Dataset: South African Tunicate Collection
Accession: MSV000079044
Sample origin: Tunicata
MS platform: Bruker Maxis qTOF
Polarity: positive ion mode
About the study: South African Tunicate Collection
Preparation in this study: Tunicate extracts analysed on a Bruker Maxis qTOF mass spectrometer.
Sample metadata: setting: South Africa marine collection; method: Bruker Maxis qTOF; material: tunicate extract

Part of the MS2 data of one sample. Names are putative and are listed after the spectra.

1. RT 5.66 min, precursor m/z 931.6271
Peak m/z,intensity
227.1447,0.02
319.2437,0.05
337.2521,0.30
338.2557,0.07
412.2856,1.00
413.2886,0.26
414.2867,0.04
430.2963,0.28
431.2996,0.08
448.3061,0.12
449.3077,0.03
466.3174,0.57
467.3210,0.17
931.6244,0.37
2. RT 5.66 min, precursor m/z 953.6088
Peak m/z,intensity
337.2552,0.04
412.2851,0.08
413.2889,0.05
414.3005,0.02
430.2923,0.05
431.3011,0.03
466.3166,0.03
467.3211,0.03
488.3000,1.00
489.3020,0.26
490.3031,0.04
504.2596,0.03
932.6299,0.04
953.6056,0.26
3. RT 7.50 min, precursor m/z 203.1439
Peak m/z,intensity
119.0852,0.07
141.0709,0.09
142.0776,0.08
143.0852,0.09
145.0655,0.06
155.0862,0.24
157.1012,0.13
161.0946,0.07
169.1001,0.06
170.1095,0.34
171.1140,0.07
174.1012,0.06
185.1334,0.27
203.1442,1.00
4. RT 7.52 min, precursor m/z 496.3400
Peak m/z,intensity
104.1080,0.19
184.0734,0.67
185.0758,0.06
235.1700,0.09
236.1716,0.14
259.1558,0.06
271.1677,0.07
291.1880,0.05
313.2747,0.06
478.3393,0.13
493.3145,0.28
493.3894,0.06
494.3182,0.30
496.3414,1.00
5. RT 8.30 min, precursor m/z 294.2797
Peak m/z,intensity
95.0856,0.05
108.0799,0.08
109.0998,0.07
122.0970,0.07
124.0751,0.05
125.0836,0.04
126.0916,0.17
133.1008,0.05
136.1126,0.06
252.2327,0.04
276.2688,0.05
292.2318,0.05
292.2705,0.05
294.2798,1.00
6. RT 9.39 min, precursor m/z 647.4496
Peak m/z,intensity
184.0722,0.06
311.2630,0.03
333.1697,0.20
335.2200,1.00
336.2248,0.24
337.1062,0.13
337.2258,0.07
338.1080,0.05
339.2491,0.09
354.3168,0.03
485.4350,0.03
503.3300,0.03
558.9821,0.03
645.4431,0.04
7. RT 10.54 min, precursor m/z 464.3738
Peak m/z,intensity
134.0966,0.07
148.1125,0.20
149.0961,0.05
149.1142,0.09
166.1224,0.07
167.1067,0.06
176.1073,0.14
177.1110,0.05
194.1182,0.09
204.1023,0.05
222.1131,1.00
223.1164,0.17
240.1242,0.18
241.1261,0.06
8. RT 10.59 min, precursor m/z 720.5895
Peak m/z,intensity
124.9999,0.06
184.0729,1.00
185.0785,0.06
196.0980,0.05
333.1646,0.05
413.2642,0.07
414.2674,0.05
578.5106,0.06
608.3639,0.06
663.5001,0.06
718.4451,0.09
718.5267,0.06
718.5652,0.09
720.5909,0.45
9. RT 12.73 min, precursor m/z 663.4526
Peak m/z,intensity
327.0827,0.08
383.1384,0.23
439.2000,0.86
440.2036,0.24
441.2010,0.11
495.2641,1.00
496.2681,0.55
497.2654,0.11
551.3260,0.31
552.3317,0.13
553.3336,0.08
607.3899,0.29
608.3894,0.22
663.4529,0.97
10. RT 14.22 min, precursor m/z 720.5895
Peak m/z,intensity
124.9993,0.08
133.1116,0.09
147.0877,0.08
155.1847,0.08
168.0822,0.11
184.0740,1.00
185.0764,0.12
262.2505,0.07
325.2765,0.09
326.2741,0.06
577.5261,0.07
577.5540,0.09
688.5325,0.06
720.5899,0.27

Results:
1 (931.6271): The ion is C52H87N2O12+. Class: Steroids and steroid derivatives.
2 (953.6088): The ion is C52H86N2NaO12+. Class: Steroids and steroid derivatives.
3 (203.1439): The ion is C14H19O+.
4 (496.3400): LPC 16:0, C24H50NO7P, [M+H]+; lysophosphatidylcholine by its class-specific fragments.
5 (294.2797): Ion formula probably C19H36NO+.
6 (647.4496): The ion is C36H64NaO8+.
7 (464.3738): The ion is C28H50NO4+. Class: Fatty Acyls.
8 (720.5895): ether phosphatidylcholine; PC O-32:0; C40H82NO7P; [M+H]+.
9 (663.4526): Putatively Tris(2,4-di-tert-butylphenyl)phosphate (C42H63O4P, [M+H]+): CC(C)(C)c1ccc(OP(=O)(Oc2ccc(C(C)(C)C)cc2C(C)(C)C)Oc2ccc(C(C)(C)C)cc2C(C)(C)C)c(C(C)(C)C)c1. (Organic phosphoric acids and derivatives)
10 (720.5895): Lipid: PC O-32:0 (C40H82NO7P, [M+H]+). Sum composition; the individual chains are not resolved.
